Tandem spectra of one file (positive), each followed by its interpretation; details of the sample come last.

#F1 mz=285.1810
  111.081; I=688 <C7H11O+>
  112.083; I=47
  129.067; I=25
  130.051; I=56 <C5H8NO3+>
  147.078; I=43 <C5H11N2O3+>
  157.097; I=999 <C7H13N2O2+>
  158.079; I=46 <C7H12NO3+>
  158.101; I=69
  175.107; I=132 <C7H15N2O3+>
  239.140; I=49 <C12H19N2O3+ loss of C2H6O>
  268.156; I=51 <C14H22NO4+ loss of NH3>
  285.181; I=343 <precursor>
What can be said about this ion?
Likely formula C14H24N2O4 ([M+H]+, ion C14H25N2O4+). Class: Carboxylic acids and derivatives. (p = 0.92). Eluted at 3.6 min.

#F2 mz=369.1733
  133.101; I=162 <C10H13+>
  145.101; I=134 <C11H13+>
  159.116; I=126 <C12H15+>
  197.133; I=346 <C15H17+>
  209.153; I=154
  211.148; I=142 <C16H19+>
  213.163; I=549 <C16H21+>
  224.153; I=126
  225.166; I=134
  253.193; I=999
  254.201; I=140
  271.205; I=290 <C19H27O+ loss of H2O4S>
  272.212; I=282
  351.163; I=320 <C19H27O4S+ loss of H2O>
Annotation?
C19H28O5S, [M+H]+: dehydroepiandrosterone sulfate or an isomer (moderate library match). CC12CCC3C(CC=C4CC(OS(=O)(=O)O)CCC43C)C1CCC2=O. Class: Lipids and lipid-like molecules / Steroids and steroid derivatives. Eluted at 4.0 min.

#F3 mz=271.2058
  97.066; I=129 <C6H9O+>
  107.088; I=97
  145.102; I=122 <C11H13+>
  147.120; I=114
  157.106; I=91
  159.115; I=83
  171.120; I=83
  197.132; I=94 <C15H17+ loss of C4H10O>
  213.162; I=203 <C16H21+ loss of C3H6O>
  215.143; I=113 <C15H19O+ loss of C4H8>
  243.210; I=85 <C18H27+ loss of CO>
  253.195; I=480 <C19H25+ loss of H2O>
  254.199; I=155
  271.206; I=999 <precursor>
Annotation?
Ion formula C19H27O+; adduct and structure open. May be an in-source fragment. (p = 0.96). Eluted at 4.0 min.

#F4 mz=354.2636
  85.030; I=274 <C4H5O2+>
  95.086; I=70 <C7H11+>
  97.101; I=75 <C7H13+>
  109.106; I=65
  137.119; I=91
  144.101; I=91 <C7H14NO2+>
  163.108; I=65
  165.090; I=89 <C10H13O2+>
  167.105; I=55
  211.173; I=79
  295.192; I=354 <C17H27O4+ loss of C3H9N>
  296.165; I=84
  296.197; I=67
  354.267; I=999 <precursor>
Which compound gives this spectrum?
acylcarnitine; CAR 13:2; C20H35NO4; [M+H]+. Eluted at 4.6 min.

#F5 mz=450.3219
  161.131; I=65 <C12H17+>
  201.164; I=149 <C15H21+>
  215.178; I=68 <C16H23+>
  304.200; I=71
  321.257; I=112 <C24H33+>
  339.272; I=157 <C24H35O+>
  414.301; I=999 <C26H40NO3+ loss of 2 H2O>
  415.304; I=320
  416.304; I=91
  432.312; I=362 <C26H42NO4+ loss of H2O>
  433.315; I=194
  434.320; I=76
  448.303; I=177
  450.321; I=120 <precursor>
Annotation?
[M+H]+ of C26H43NO5. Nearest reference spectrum Glycoursodeoxycholic acid, C1(O)CC2CC(O)CCC2(C)C2CCC3(C)C(C(C)CCC(=O)NCC(=O)O)CCC3C12; the fit is partial, so an isomer is as likely. Compound class: Steroids and steroid derivatives. Eluted at 4.8 min.

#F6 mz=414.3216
  85.030; I=106 <C4H5O2+>
  104.050; I=13 <C7H6N+>
  109.103; I=19 <C8H13+>
  123.112; I=14
  135.111; I=13
  145.052; I=18
  191.231; I=14
  194.204; I=13
  207.210; I=14 <C15H27+>
  217.193; I=16 <C16H25+>
  267.163; I=13
  310.274; I=23 <C19H36NO2+>
  412.310; I=37
  414.321; I=999 <precursor>
Which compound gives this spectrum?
Level 3: CAR 16:1;O | C23H43NO5 | [M+H]+. The places of the oxygens and of any double bond are not determined. Eluted at 5.1 min.

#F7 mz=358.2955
  85.030; I=109 <C4H5O2+>
  95.086; I=13 <C7H11+>
  97.068; I=13
  109.103; I=12 <C8H13+>
  114.142; I=12
  144.102; I=28 <C7H14NO2+>
  172.126; I=12
  197.188; I=25 <C13H25O+>
  202.046; I=14
  215.202; I=30 <C13H27O2+>
  299.221; I=89 <C17H31O4+ loss of C3H9N>
  300.227; I=24
  356.282; I=21
  358.295; I=999 <precursor>
Annotation?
acylcarnitine; CAR 13:0; C20H39NO4; [M+H]+. Eluted at 5.1 min.

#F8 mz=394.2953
  85.028; I=59 <C4H5O2+>
  95.083; I=37
  131.090; I=37
  135.122; I=36
  144.102; I=38 <C7H14NO2+>
  157.052; I=47
  173.127; I=38
  211.154; I=47
  233.195; I=46
  240.040; I=37
  244.126; I=41
  333.203; I=81
  334.206; I=114
  394.296; I=999 <precursor>
What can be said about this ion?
Level 3: CAR 16:3 | C23H39NO4 | [M+H]+. The chain is known only by its carbons and double bonds. Eluted at 5.2 min.

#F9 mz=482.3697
  99.080; I=273 <C6H11O+>
  101.096; I=112 <C6H13O+>
  115.076; I=233 <C6H11O2+>
  117.091; I=95 <C6H13O2+>
  157.122; I=999 <C9H17O2+>
  158.124; I=90
  159.137; I=109 <C9H19O2+>
  175.133; I=205 <C9H19O3+>
  215.163; I=435 <C12H23O3+>
  233.173; I=200 <C12H25O4+>
  273.207; I=177
  465.341; I=768 <C24H49O8+ loss of NH3>
  466.344; I=248
  482.369; I=978 <precursor>
Which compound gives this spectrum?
Likely formula C24H48O8 ([M+NH4]+, ion C24H52NO8+). (p = 0.96). Eluted at 5.3 min.
Possible structures for C24H48O8 [M+NH4]+ (probability): 10% CCC(C)(C)C(=O)OCCCOCCCOCCCOCCCOCCCOCCCO | 9% C=CCOCC(C)OCC(C)OCC(C)OCC(C)OCC(C)OCC(C)OCC(C)O (in silico) | 81% something else

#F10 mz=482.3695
  99.081; I=212 <C6H11O+>
  115.075; I=102 <C6H11O2+>
  117.092; I=183 <C6H13O2+>
  157.123; I=999 <C9H17O2+>
  158.127; I=108
  175.133; I=110 <C9H19O3+>
  215.163; I=276 <C12H23O3+>
  216.166; I=72
  233.173; I=142 <C12H25O4+>
  234.177; I=80
  291.218; I=74 <C15H31O5+>
  465.344; I=694 <C24H49O8+ loss of NH3>
  466.346; I=237
  482.369; I=569 <precursor>
What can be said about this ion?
Likely formula C24H48O8 ([M+NH4]+, ion C24H52NO8+). (p = 0.96). Eluted at 5.4 min.
Possible structures for C24H48O8 [M+NH4]+ (probability): 10% CCC(C)(C)C(=O)OCCCOCCCOCCCOCCCOCCCOCCCO | 9% C=CCOCC(C)OCC(C)OCC(C)OCC(C)OCC(C)OCC(C)OCC(C)O (in silico) | 81% something else

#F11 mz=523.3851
  99.081; I=334 <C6H11O+>
  101.097; I=88 <C6H13O+>
  115.076; I=123 <C6H11O2+>
  117.091; I=184 <C6H13O2+>
  157.122; I=999 <C9H17O2+>
  158.125; I=119
  175.133; I=115 <C9H19O3+>
  215.165; I=190 <C12H23O3+>
  216.170; I=40
  233.174; I=51 <C12H25O4+>
  251.185; I=62 <C12H27O5+>
  273.207; I=36
  291.213; I=39
  523.381; I=116 <precursor>
What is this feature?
Likely formula C27H54O9 ([M+H]+, ion C27H55O9+). Class: Organooxygen compounds. (p = 0.95). Eluted at 5.7 min.
Possible structures for C27H54O9 [M+H]+ (probability): 14% C=CCOCC(C)OCC(C)OCC(C)OCC(C)OCC(C)OCC(C)OCC(C)OCC(C)O (in silico) | 4% C=CCOC(C)COC(C)COC(C)COC(C)COC(C)COC(C)COC(C)COC(C)CO (in silico) | 82% something else

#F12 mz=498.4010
  101.094; I=107
  115.112; I=285 <C7H15O+>
  117.093; I=154 <C6H13O2+>
  173.153; I=725 <C10H21O2+>
  174.157; I=104
  175.135; I=133
  176.140; I=88
  231.196; I=362 <C13H27O3+>
  232.193; I=115 <C12H26NO3+>
  233.175; I=100 <C12H25O4+>
  481.374; I=999 <C25H53O8+ loss of NH3>
  482.377; I=217
  483.370; I=80
  498.401; I=745 <precursor>
Annotation?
Likely formula C25H52O8 ([M+NH4]+, ion C25H56NO8+). Class: Organooxygen compounds. (p = 0.94). Eluted at 6.0 min.
Possible structures for C25H52O8 [M+NH4]+ (probability): 30% CCCCOCC(C)OCC(C)OCC(C)OCC(C)OCC(C)OCC(C)OCC(C)O | 12% CC(C)COC(C)COC(C)COC(C)COC(C)COC(C)COC(C)COC(C)CO | 10% CCCCCC(O)COC(C)COC(C)COC(C)COC(C)COC(C)COC(C)CO | 9% CCCCOC(C)COC(C)COC(C)COC(C)COC(C)COC(C)COC(C)CO | 6% CCC(C)OCC(C)OCC(C)OCC(C)OCC(C)OCC(C)OCC(C)OCC(C)O | 33% something else

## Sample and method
Organism: Homo sapiens
Instrument: maXis
Time: Week 8
Clinical group: healthy
Material: skin swab, armpit
Method: reverse phase C18, positive ESI, Maxis Impact II
Project: Lululemon clothes study
Repository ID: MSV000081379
